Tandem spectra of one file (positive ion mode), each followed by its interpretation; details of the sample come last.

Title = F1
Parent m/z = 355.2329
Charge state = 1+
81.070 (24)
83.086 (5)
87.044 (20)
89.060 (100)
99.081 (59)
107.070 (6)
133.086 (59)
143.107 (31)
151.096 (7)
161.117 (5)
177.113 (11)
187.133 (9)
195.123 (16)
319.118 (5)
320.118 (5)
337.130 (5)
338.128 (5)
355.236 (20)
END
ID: C16H35O8+; most likely C16H34O8 as [M+H]+. No structure assigned. RT = 269 s.
Assigned peaks: 81.070 C6H9+ | 83.086 C6H11+ | 87.044 C4H7O2+ | 89.060 C4H9O2+ | 99.081 C6H11O+ | 107.070 C4H11O3+ | 133.086 C6H13O3+ | 143.107 C8H15O2+ | 151.096 C6H15O4+ | 161.117 C8H17O3+ | 177.113 C8H17O4+ | 187.133 C10H19O3+ | 195.123 C8H19O5+ | 355.236 C16H35O8+ precursor

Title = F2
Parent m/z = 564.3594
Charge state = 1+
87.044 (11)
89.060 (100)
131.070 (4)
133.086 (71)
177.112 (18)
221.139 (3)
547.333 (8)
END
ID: Level 2: dodecaethylene glycol | C24H50O13 | [M+NH4]+ | OCCOCCOCCOCCOCCOCCOCCOCCOCCOCCOCCOCCO. RT = 270 s.
Assigned peaks: 87.044 C4H7O2+ | 89.060 C4H9O2+ (piece *CCOCCO) | 131.070 C6H11O3+ | 133.086 C6H13O3+ (piece *CCOCCOCCO) | 177.112 C8H17O4+ (piece *CCOCCOCCOCCO) | 221.139 C10H21O5+ (piece *CCOCCOCCOCCOCCO) | 547.333 C24H51O13+

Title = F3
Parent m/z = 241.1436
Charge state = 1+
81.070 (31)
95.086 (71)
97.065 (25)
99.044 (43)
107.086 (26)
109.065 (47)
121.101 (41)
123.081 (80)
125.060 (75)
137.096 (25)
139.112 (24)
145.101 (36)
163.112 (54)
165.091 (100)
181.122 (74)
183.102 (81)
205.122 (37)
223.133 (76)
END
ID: Composition C13H21O4+; not identified further. RT = 272 s.
Assigned peaks: 81.070 C6H9+ | 95.086 C7H11+ | 97.065 C6H9O+ | 99.044 C5H7O2+ | 107.086 C8H11+ | 109.065 C7H9O+ | 123.081 C8H11O+ | 125.060 C7H9O2+ | 137.096 C9H13O+ | 139.112 C9H15O+ | 145.101 C11H13+ | 163.112 C11H15O+ | 165.091 C10H13O2+ | 181.122 C11H17O2+ | 183.102 C10H15O3+ | 205.122 C13H17O2+ | 223.133 C13H19O3+

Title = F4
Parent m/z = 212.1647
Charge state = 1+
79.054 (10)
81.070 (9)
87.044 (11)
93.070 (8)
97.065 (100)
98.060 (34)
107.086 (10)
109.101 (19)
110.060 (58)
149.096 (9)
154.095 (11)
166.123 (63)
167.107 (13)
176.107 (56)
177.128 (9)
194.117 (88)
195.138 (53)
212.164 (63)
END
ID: Composition C12H22NO2+; not identified further. RT = 273 s.
Assigned peaks: 79.054 C6H7+ | 81.070 C6H9+ | 87.044 C4H7O2+ | 93.070 C7H9+ | 97.065 C6H9O+ | 98.060 C5H8NO+ | 107.086 C8H11+ | 109.101 C8H13+ | 110.060 C6H8NO+ | 149.096 C10H13O+ | 166.123 C10H16NO+ | 167.107 C10H15O2+ | 177.128 C12H17O+ | 195.138 C12H19O2+ | 212.164 C12H22NO2+ precursor

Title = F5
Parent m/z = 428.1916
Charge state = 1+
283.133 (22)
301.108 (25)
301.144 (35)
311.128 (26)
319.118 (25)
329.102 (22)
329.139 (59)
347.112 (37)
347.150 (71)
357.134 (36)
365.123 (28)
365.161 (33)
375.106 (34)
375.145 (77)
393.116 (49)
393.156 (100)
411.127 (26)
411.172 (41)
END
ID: C20H30NO9+; most likely C20H26O9 as [M+NH4]+. No structure assigned. RT = 274 s.
Assigned peaks: 283.133 C18H19O3+ | 301.108 C17H17O5+ | 301.144 C18H21O4+ | 311.128 C19H19O4+ | 319.118 C17H19O6+ | 329.102 C18H17O6+ | 329.139 C19H21O5+ | 347.150 C19H23O6+ | 357.134 C20H21O6+ | 365.123 C18H21O8+ | 375.145 C20H23O7+ | 393.156 C20H25O8+

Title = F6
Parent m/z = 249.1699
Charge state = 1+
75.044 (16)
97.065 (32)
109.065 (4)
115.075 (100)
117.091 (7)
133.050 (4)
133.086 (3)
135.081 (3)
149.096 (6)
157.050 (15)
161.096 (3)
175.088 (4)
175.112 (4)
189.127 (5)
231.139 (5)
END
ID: C12H25O5+; most likely C12H24O5 as [M+H]+. No structure assigned. RT = 274 s.
Assigned peaks: 75.044 C3H7O2+ | 97.065 C6H9O+ | 109.065 C7H9O+ | 115.075 C6H11O2+ | 117.091 C6H13O2+ | 149.096 C10H13O+

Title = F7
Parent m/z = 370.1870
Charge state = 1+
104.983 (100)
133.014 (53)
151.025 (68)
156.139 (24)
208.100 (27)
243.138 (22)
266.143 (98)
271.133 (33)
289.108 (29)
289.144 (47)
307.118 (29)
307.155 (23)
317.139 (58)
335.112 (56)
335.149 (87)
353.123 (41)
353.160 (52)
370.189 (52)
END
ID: Composition C18H28NO7+; not identified further. RT = 274 s.
Assigned peaks: 104.983 C2HO5+ | 133.014 C4H5O5+ | 156.139 C9H18NO+ | 243.138 C16H19O2+ | 271.133 C17H19O3+ | 289.108 C16H17O5+ | 289.144 C17H21O4+ | 307.118 C16H19O6+ | 307.155 C17H23O5+ | 317.139 C18H21O5+ | 335.149 C18H23O6+ | 353.160 C18H25O7+ | 370.189 C18H28NO7+ precursor

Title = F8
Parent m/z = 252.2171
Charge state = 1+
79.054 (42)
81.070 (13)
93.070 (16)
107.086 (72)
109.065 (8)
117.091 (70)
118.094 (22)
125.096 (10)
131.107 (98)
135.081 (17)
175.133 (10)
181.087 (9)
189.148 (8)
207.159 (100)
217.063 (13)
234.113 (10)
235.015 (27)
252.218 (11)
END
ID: C12H30NO4+; most likely C12H26O4 as [M+NH4]+. No structure assigned. RT = 275 s.
Assigned peaks: 79.054 C6H7+ | 81.070 C6H9+ | 93.070 C7H9+ | 107.086 C8H11+ | 109.065 C7H9O+ | 117.091 C6H13O2+ | 125.096 C8H13O+ | 131.107 C7H15O2+ | 175.133 C9H19O3+ | 189.148 C10H21O3+ | 207.159 C10H23O4+ | 252.218 C12H30NO4+ precursor

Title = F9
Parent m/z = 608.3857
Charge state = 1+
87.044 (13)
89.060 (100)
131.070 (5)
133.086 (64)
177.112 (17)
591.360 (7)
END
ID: Formula C26H54O14, ion [M+NH4]+. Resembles HO-PEG13-OH (OCCOCCOCCOCCOCCOCCOCCOCCOCCOCCOCCOCCOCCO) but not peak for peak; possibly an isomer. RT = 275 s.
Assigned peaks: 87.044 C4H7O2+ | 89.060 C4H9O2+ | 133.086 C6H13O3+ | 177.112 C8H17O4+

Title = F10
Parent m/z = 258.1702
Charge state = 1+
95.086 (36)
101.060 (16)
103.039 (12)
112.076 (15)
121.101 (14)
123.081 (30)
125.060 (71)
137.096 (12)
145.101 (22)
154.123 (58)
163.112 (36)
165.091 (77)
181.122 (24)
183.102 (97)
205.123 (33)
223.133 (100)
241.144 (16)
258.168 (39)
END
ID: Composition C13H24NO4+; not identified further. RT = 276 s.
Assigned peaks: 95.086 C7H11+ | 101.060 C5H9O2+ | 103.039 C4H7O3+ | 123.081 C8H11O+ | 125.060 C7H9O2+ | 137.096 C9H13O+ | 145.101 C11H13+ | 154.123 C9H16NO+ | 163.112 C11H15O+ | 165.091 C10H13O2+ | 181.122 C11H17O2+ | 183.102 C10H15O3+ | 205.123 C13H17O2+ | 223.133 C13H19O3+ | 241.144 C13H21O4+ | 258.168 C13H24NO4+ precursor

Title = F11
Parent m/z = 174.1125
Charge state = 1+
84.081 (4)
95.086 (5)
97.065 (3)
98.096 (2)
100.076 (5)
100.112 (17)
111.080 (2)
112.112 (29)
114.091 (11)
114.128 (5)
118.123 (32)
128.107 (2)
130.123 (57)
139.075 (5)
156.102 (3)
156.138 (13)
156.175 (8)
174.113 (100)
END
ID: Composition C8H16NO3+; not identified further. Possibly formed in the source. RT = 280 s.
Assigned peaks: 84.081 C5H10N+ | 95.086 C7H11+ | 97.065 C6H9O+ | 98.096 C6H12N+ | 100.076 C5H10NO+ | 100.112 C6H14N+ | 112.112 C7H14N+ | 114.091 C6H12NO+ | 118.123 C6H16NO+ | 128.107 C7H14NO+ | 130.123 C7H16NO+ | 139.075 C8H11O2+ | 156.102 C8H14NO2+ | 174.113 C8H16NO3+ precursor

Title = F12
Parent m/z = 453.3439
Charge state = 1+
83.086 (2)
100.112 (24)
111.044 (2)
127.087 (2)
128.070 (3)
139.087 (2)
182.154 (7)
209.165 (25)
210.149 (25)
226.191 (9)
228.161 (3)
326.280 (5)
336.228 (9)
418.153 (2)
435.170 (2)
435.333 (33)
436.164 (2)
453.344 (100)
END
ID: Composition C24H45N4O4+; not identified further. RT = 282 s.
Assigned peaks: 83.086 C6H11+ | 100.112 C6H14N+ | 111.044 C6H7O2+ | 127.087 C6H11N2O+ | 128.070 C6H10NO2+ | 139.087 C7H11N2O+ | 182.154 C11H20NO+ | 209.165 C12H21N2O+ | 210.149 C12H20NO2+ | 226.191 C12H24N3O+ | 326.280 C18H36N3O2+ | 336.228 C18H30N3O3+ | 435.333 C24H43N4O3+ | 453.344 C24H45N4O4+ precursor

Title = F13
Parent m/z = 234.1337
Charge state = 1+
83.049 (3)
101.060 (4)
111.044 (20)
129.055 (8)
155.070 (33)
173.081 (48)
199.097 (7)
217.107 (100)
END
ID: Composition C10H20NO5+; not identified further. RT = 284 s.
Assigned peaks: 111.044 C6H7O2+ | 129.055 C6H9O3+ | 155.070 C8H11O3+ | 173.081 C8H13O4+ | 199.097 C10H15O4+ | 217.107 C10H17O5+

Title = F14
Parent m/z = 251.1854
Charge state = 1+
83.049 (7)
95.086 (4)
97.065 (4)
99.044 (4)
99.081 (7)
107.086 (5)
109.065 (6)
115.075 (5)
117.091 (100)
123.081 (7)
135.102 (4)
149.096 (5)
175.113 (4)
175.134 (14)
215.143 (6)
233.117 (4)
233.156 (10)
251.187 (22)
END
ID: C12H27O5+; most likely C12H26O5 as [M+H]+. No structure assigned. RT = 285 s.
Assigned peaks: 83.049 C5H7O+ | 99.081 C6H11O+ | 107.086 C8H11+ | 109.065 C7H9O+ | 115.075 C6H11O2+ | 117.091 C6H13O2+ | 123.081 C8H11O+ | 149.096 C10H13O+ | 175.134 C9H19O3+ | 251.187 C12H27O5+ precursor

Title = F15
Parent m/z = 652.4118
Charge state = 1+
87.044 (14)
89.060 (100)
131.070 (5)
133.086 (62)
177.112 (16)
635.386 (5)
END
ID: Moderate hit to HO-PEG14-OH, OCCOCCOCCOCCOCCOCCOCCOCCOCCOCCOCCOCCOCCOCCO; C28H58O15 as [M+NH4]+. The formula is firmer than the structure. RT = 285 s.
Assigned peaks: 87.044 C4H7O2+ | 89.060 C4H9O2+ | 131.070 C6H11O3+ | 133.086 C6H13O3+ | 177.112 C8H17O4+ | 635.386 C28H59O15+

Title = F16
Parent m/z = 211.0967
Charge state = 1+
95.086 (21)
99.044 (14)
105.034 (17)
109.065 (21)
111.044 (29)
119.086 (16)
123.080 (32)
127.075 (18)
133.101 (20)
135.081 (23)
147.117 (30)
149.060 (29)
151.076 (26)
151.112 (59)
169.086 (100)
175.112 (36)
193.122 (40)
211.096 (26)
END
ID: C11H15O4+; most likely C11H14O4 as [M+H]+. No structure assigned. RT = 285 s.
Assigned peaks: 95.086 C7H11+ | 99.044 C5H7O2+ | 105.034 C7H5O+ | 109.065 C7H9O+ | 111.044 C6H7O2+ | 119.086 C9H11+ | 123.080 C8H11O+ | 127.075 C7H11O2+ | 133.101 C10H13+ | 135.081 C9H11O+ | 149.060 C9H9O2+ | 151.076 C9H11O2+ | 169.086 C9H13O3+ | 211.096 C11H15O4+ precursor

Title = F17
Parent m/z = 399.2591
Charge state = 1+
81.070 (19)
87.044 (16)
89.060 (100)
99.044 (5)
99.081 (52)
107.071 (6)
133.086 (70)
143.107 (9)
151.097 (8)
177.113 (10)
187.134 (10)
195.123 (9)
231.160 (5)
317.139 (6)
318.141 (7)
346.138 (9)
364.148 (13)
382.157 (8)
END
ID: Composition C18H39O9+; not identified further. RT = 286 s.
Assigned peaks: 81.070 C6H9+ | 87.044 C4H7O2+ | 89.060 C4H9O2+ | 99.044 C5H7O2+ | 99.081 C6H11O+ | 107.071 C4H11O3+ | 133.086 C6H13O3+ | 143.107 C8H15O2+ | 151.097 C6H15O4+ | 177.113 C8H17O4+ | 187.134 C10H19O3+ | 195.123 C8H19O5+

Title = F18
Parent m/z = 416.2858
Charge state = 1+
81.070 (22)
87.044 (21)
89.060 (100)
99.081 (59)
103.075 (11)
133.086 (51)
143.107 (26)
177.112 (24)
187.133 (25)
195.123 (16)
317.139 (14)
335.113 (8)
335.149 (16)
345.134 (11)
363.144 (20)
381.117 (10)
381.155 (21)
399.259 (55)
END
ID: C18H42NO9+; most likely C18H38O9 as [M+NH4]+. No structure assigned. RT = 286 s.
Assigned peaks: 81.070 C6H9+ | 87.044 C4H7O2+ | 89.060 C4H9O2+ | 99.081 C6H11O+ | 103.075 C5H11O2+ | 133.086 C6H13O3+ | 143.107 C8H15O2+ | 177.112 C8H17O4+ | 187.133 C10H19O3+ | 195.123 C8H19O5+ | 399.259 C18H39O9+

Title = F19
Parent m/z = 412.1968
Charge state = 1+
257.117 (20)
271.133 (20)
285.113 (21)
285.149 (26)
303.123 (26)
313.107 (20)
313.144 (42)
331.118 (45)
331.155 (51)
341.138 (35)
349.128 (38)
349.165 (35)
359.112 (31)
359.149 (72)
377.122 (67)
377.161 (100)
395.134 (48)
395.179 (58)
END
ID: C20H30NO8+; most likely C20H26O8 as [M+NH4]+. No structure assigned. RT = 288 s.
Assigned peaks: 271.133 C17H19O3+ | 285.113 C17H17O4+ | 285.149 C18H21O3+ | 303.123 C17H19O5+ | 313.107 C18H17O5+ | 313.144 C19H21O4+ | 331.118 C18H19O6+ | 331.155 C19H23O5+ | 341.138 C20H21O5+ | 349.128 C18H21O7+ | 349.165 C19H25O6+ | 359.149 C20H23O6+ | 377.161 C20H25O7+

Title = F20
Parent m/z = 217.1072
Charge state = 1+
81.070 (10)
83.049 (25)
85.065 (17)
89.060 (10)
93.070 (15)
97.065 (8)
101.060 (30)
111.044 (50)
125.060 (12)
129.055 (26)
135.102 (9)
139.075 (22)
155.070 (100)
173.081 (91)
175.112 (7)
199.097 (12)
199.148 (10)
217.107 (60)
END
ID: Composition C10H17O5+; not identified further. RT = 288 s.
Assigned peaks: 81.070 C6H9+ | 83.049 C5H7O+ | 85.065 C5H9O+ | 89.060 C4H9O2+ | 93.070 C7H9+ | 97.065 C6H9O+ | 101.060 C5H9O2+ | 111.044 C6H7O2+ | 125.060 C7H9O2+ | 129.055 C6H9O3+ | 135.102 C6H15O3+ | 139.075 C8H11O2+ | 155.070 C8H11O3+ | 173.081 C8H13O4+ | 199.097 C10H15O4+ | 217.107 C10H17O5+ precursor

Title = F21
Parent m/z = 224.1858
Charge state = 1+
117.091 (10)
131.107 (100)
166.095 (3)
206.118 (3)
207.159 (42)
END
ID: C10H26NO4+; most likely C10H22O4 as [M+NH4]+. No structure assigned. Likely class: Organooxygen compounds. RT = 289 s.
Assigned peaks: 117.091 C6H13O2+ | 131.107 C7H15O2+ | 207.159 C10H23O4+
Possible structures for C10H22O4 [M+NH4]+ (probability): COCC(C)OCC(C)OCC(C)O, p=8% | 3-[3-(3-methoxypropoxy)propoxy]propan-1-ol, COCCCOCCCOCCCO, p=7% | 1-[1-(2-methoxypropoxy)propan-2-yloxy]propan-2-ol, COC(C)COCC(C)OCC(C)O, p=7% | 1-[2-(2-methoxypropoxy)propoxy]propan-2-ol, COC(C)COC(C)COCC(C)O, p=3% | not listed, p=75%

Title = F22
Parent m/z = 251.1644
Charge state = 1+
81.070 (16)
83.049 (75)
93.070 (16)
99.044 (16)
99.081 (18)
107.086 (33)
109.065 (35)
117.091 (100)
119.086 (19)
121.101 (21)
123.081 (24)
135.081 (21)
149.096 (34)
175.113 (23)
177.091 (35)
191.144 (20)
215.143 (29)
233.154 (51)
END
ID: Composition C15H23O3+; not identified further. RT = 289 s.
Assigned peaks: 81.070 C6H9+ | 83.049 C5H7O+ | 93.070 C7H9+ | 99.044 C5H7O2+ | 99.081 C6H11O+ | 107.086 C8H11+ | 109.065 C7H9O+ | 117.091 C6H13O2+ | 119.086 C9H11+ | 123.081 C8H11O+ | 135.081 C9H11O+ | 149.096 C10H13O+ | 175.113 C12H15O+ | 177.091 C11H13O2+ | 191.144 C13H19O+ | 215.143 C15H19O+ | 233.154 C15H21O2+

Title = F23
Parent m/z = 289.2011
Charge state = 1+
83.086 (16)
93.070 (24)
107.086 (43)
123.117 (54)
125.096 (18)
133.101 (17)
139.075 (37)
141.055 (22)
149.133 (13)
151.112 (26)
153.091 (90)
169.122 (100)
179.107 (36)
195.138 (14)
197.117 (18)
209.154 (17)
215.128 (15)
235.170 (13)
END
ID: C15H29O5+; most likely C15H28O5 as [M+H]+. No structure assigned. RT = 292 s.
Assigned peaks: 83.086 C6H11+ | 93.070 C7H9+ | 107.086 C8H11+ | 123.117 C9H15+ | 125.096 C8H13O+ | 133.101 C10H13+ | 139.075 C8H11O2+ | 141.055 C7H9O3+ | 149.133 C11H17+ | 151.112 C10H15O+ | 153.091 C9H13O2+ | 169.122 C10H17O2+ | 195.138 C12H19O2+ | 209.154 C13H21O2+ | 215.128 C11H19O4+ | 235.170 C15H23O2+

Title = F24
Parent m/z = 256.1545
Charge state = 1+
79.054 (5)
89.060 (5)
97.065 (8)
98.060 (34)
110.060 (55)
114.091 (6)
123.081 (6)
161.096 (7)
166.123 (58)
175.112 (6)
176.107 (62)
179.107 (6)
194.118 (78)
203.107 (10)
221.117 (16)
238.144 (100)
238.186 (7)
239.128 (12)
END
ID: Composition C13H22NO4+; not identified further. RT = 293 s.
Assigned peaks: 79.054 C6H7+ | 89.060 C4H9O2+ | 97.065 C6H9O+ | 98.060 C5H8NO+ | 110.060 C6H8NO+ | 114.091 C6H12NO+ | 123.081 C8H11O+ | 161.096 C11H13O+ | 166.123 C10H16NO+ | 175.112 C12H15O+ | 176.107 C11H14NO+ | 179.107 C11H15O2+ | 194.118 C11H16NO2+ | 203.107 C13H15O2+ | 221.117 C13H17O3+ | 238.144 C13H20NO3+ | 239.128 C13H19O4+

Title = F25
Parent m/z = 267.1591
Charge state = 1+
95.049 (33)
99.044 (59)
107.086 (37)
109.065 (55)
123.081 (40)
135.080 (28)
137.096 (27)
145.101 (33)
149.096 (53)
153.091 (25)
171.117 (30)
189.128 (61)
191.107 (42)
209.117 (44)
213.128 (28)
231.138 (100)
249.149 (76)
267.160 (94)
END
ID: Composition C15H23O4+; not identified further. RT = 295 s.
Assigned peaks: 95.049 C6H7O+ | 99.044 C5H7O2+ | 107.086 C8H11+ | 109.065 C7H9O+ | 123.081 C8H11O+ | 135.080 C9H11O+ | 137.096 C9H13O+ | 145.101 C11H13+ | 149.096 C10H13O+ | 153.091 C9H13O2+ | 171.117 C13H15+ | 189.128 C13H17O+ | 191.107 C12H15O2+ | 209.117 C12H17O3+ | 213.128 C15H17O+ | 231.138 C15H19O2+ | 249.149 C15H21O3+ | 267.160 C15H23O4+ precursor

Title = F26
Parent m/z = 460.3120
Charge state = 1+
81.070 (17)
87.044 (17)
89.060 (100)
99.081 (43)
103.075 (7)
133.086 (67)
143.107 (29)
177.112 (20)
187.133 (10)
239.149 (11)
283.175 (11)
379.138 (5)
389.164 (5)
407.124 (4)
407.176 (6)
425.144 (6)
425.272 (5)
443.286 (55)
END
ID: C20H46NO10+; most likely C20H42O10 as [M+NH4]+. No structure assigned. RT = 296 s.
Assigned peaks: 81.070 C6H9+ | 87.044 C4H7O2+ | 89.060 C4H9O2+ | 99.081 C6H11O+ | 103.075 C5H11O2+ | 133.086 C6H13O3+ | 143.107 C8H15O2+ | 177.112 C8H17O4+ | 187.133 C10H19O3+ | 239.149 C10H23O6+ | 283.175 C12H27O7+ | 443.286 C20H43O10+

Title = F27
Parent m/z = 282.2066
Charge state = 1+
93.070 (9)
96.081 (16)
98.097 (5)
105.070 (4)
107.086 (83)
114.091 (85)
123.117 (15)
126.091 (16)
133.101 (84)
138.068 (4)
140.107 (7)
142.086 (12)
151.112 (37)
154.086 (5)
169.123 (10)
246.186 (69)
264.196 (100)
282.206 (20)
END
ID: Composition C16H28NO3+; not identified further. RT = 296 s.
Assigned peaks: 93.070 C7H9+ | 96.081 C6H10N+ | 98.097 C6H12N+ | 105.070 C8H9+ | 107.086 C8H11+ | 114.091 C6H12NO+ | 123.117 C9H15+ | 126.091 C7H12NO+ | 133.101 C10H13+ | 140.107 C8H14NO+ | 142.086 C7H12NO2+ | 151.112 C10H15O+ | 154.086 C8H12NO2+ | 169.123 C10H17O2+ | 246.186 C16H24NO+ | 264.196 C16H26NO2+ | 282.206 C16H28NO3+ precursor

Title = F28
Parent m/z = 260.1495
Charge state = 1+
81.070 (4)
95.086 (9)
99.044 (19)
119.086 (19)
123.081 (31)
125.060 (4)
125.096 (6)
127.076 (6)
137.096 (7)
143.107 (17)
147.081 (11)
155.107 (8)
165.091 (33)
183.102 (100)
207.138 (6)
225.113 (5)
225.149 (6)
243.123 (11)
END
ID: Composition C12H22NO5+; not identified further. RT = 296 s.
Assigned peaks: 81.070 C6H9+ | 95.086 C7H11+ | 99.044 C5H7O2+ | 119.086 C9H11+ | 123.081 C8H11O+ | 125.060 C7H9O2+ | 125.096 C8H13O+ | 127.076 C7H11O2+ | 137.096 C9H13O+ | 143.107 C8H15O2+ | 147.081 C10H11O+ | 155.107 C9H15O2+ | 165.091 C10H13O2+ | 183.102 C10H15O3+ | 225.113 C12H17O4+ | 243.123 C12H19O5+

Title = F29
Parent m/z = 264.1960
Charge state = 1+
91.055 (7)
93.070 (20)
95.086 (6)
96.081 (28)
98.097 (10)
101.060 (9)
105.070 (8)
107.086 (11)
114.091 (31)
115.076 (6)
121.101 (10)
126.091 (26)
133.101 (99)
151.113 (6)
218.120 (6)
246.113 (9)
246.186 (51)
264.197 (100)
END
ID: Composition C16H26NO2+; not identified further. Possibly an in-source product of F27. RT = 297 s.
Assigned peaks: 91.055 C7H7+ | 93.070 C7H9+ | 95.086 C7H11+ | 96.081 C6H10N+ | 98.097 C6H12N+ | 101.060 C5H9O2+ | 105.070 C8H9+ | 107.086 C8H11+ | 114.091 C6H12NO+ | 115.076 C6H11O2+ | 126.091 C7H12NO+ | 133.101 C10H13+ | 151.113 C10H15O+ | 246.186 C16H24NO+ | 264.197 C16H26NO2+ precursor

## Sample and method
Source given for the study: environmental samples
Mass spectrometer: Q Exactive
Study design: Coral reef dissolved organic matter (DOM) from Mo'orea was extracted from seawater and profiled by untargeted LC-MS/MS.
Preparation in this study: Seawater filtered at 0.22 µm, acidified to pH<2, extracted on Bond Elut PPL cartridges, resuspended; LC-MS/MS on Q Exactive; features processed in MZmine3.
Method: Q Exactive LC-MS/MS, PPL extract
Material: seawater DOM (PPL extract)
Setting: coral reef, Mo'orea
Data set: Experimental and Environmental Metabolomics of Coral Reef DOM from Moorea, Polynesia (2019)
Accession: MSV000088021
